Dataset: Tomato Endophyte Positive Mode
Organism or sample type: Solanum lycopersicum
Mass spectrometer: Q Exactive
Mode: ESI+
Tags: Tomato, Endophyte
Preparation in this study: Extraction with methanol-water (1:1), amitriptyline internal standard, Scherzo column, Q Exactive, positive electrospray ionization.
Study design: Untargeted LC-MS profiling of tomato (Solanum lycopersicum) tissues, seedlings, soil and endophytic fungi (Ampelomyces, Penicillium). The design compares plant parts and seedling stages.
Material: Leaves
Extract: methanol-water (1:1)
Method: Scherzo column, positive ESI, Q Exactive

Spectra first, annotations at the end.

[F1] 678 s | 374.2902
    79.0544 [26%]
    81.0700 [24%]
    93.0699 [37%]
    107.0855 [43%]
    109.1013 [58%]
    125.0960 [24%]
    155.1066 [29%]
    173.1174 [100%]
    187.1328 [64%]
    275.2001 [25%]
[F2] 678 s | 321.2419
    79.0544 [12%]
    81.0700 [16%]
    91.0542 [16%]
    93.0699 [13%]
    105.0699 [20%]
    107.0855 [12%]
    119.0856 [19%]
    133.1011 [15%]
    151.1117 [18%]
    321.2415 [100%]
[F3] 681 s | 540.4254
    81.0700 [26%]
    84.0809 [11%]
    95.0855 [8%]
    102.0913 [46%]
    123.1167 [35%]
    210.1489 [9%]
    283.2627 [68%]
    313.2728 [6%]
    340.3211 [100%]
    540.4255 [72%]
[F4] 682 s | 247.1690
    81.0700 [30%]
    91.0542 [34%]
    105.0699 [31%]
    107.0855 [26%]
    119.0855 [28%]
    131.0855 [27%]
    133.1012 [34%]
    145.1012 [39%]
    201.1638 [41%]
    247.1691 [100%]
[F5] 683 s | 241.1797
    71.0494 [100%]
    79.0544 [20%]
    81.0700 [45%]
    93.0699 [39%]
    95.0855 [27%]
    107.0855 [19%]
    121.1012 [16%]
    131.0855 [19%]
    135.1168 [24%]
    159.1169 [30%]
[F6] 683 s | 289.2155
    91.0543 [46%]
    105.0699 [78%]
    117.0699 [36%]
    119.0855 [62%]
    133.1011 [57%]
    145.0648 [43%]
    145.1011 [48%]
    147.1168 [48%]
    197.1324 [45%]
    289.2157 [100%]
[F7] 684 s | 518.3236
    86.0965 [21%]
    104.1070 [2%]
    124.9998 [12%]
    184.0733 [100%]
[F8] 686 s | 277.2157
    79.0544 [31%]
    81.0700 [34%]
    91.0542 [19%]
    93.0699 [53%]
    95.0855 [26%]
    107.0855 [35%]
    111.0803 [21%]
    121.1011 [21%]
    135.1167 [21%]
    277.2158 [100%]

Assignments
F1 (374.2902): The ion is C20H40NO5+.
Fragment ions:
  m/z 79.0544 C6H7+
  m/z 81.0700 C6H9+
  m/z 93.0699 C7H9+
  m/z 107.0855 C8H11+
  m/z 109.1013 C8H13+
  m/z 125.0960 C8H13O+
  m/z 155.1066 C9H15O2+
  m/z 173.1174 C9H17O3+
  m/z 187.1328 C10H19O3+ (C10H21NO2 lost)
  m/z 275.2001 C18H27O2+ (C2H13NO3 lost)
F2 (321.2419): The ion is C20H33O3+.
Fragment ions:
  m/z 79.0544 C6H7+
  m/z 81.0700 C6H9+
  m/z 91.0542 C7H7+
  m/z 93.0699 C7H9+
  m/z 105.0699 C8H9+
  m/z 107.0855 C8H11+
  m/z 119.0856 C9H11+
  m/z 133.1011 C10H13+ (C10H20O3 lost)
  m/z 151.1117 C10H15O+ (C10H18O2 lost)
  m/z 321.2415 C20H33O3+ precursor
Ranked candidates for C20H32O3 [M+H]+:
  12,15-Epoxy-13,14-dimethyloctadeca-12,14,16-trienoic acid, CC=Cc1oc(CCCCCCCCCCC(=O)O)c(C)c1C 7%
  CC1=C(CCC(C)CC(=O)O)C2(C)CCCC(C)(C)C2C(=O)C1 4%
  14-[(E)-hex-1-enoxy]tetradeca-8,11,13-trienoic acid, CCCCC=COC=CC=CCC=CCCCCCCC(=O)O 3%
  other 86%
F3 (540.4254): The ion is C31H58NO6+. Class: Fatty Acyls.
Fragment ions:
  m/z 81.0700 C6H9+
  m/z 84.0809 C5H10N+
  m/z 95.0855 C7H11+
  m/z 102.0913 C5H12NO+
  m/z 123.1167 C9H15+
  m/z 210.1489 C12H20NO2+
  m/z 283.2627 C18H35O2+
  m/z 313.2728 C19H37O3+
  m/z 340.3211 C21H42NO2+
  m/z 540.4255 C31H58NO6+ precursor
F4 (247.1690): The ion is C16H23O2+.
Fragment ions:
  m/z 81.0700 C6H9+ (C10H14O2 lost)
  m/z 91.0542 C7H7+ (C9H16O2 lost)
  m/z 105.0699 C8H9+ (C8H14O2 lost)
  m/z 107.0855 C8H11+ (C8H12O2 lost)
  m/z 119.0855 C9H11+ (C7H12O2 lost)
  m/z 131.0855 C10H11+ (C6H12O2 lost)
  m/z 133.1012 C10H13+ (C6H10O2 lost)
  m/z 145.1012 C11H13+ (C5H10O2 lost)
  m/z 201.1638 C15H21+ (CH2O2 lost)
  m/z 247.1691 C16H23O2+ precursor
F5 (241.1797): Ion C14H25O3+, likely [M+H]+ of C14H24O3; structure open.
Fragment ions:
  m/z 71.0494 C4H7O+ (C10H18O2 lost)
  m/z 79.0544 C6H7+ (C8H18O3 lost)
  m/z 81.0700 C6H9+ (C8H16O3 lost)
  m/z 93.0699 C7H9+ (C7H16O3 lost)
  m/z 95.0855 C7H11+ (C7H14O3 lost)
  m/z 107.0855 C8H11+ (C6H14O3 lost)
  m/z 121.1012 C9H13+ (C5H12O3 lost)
  m/z 131.0855 C10H11+ (C4H14O3 lost)
  m/z 135.1168 C10H15+ (C4H10O3 lost)
  m/z 159.1169 C12H15+ (C2H10O3 lost)
Ranked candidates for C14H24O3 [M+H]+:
  methyl 12-methoxydodeca-9,11-dienoate, COC=CC=CCCCCCCCC(=O)OC 21%
  other 79%
F6 (289.2155): The ion is C19H29O2+.
Fragment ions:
  m/z 91.0543 C7H7+ (C12H22O2 lost)
  m/z 105.0699 C8H9+ (C11H20O2 lost)
  m/z 117.0699 C9H9+ (C10H20O2 lost)
  m/z 119.0855 C9H11+ (C10H18O2 lost)
  m/z 133.1011 C10H13+ (C9H16O2 lost)
  m/z 145.0648 C10H9O+ (C9H20O lost)
  m/z 145.1011 C11H13+ (C8H16O2 lost)
  m/z 147.1168 C11H15+ (C8H14O2 lost)
  m/z 289.2157 C19H29O2+ precursor
F7 (518.3236): Lipid: LPC 18:3 (C26H48NO7P, [M+H]+).
Fragment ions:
  m/z 86.0965 C5H12N+
  m/z 124.9998 C2H6O4P+
  m/z 184.0733 C5H15NO4P+
F8 (277.2157): The ion is C18H29O2+.
Fragment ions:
  m/z 79.0544 C6H7+ (C12H22O2 lost)
  m/z 81.0700 C6H9+ (C12H20O2 lost)
  m/z 91.0542 C7H7+ (C11H22O2 lost)
  m/z 93.0699 C7H9+ (C11H20O2 lost)
  m/z 95.0855 C7H11+ (C11H18O2 lost)
  m/z 107.0855 C8H11+ (C10H18O2 lost)
  m/z 111.0803 C7H11O+ (C11H18O lost)
  m/z 121.1011 C9H13+ (C9H16O2 lost)
  m/z 135.1167 C10H15+ (C8H14O2 lost)
  m/z 277.2158 C18H29O2+ precursor
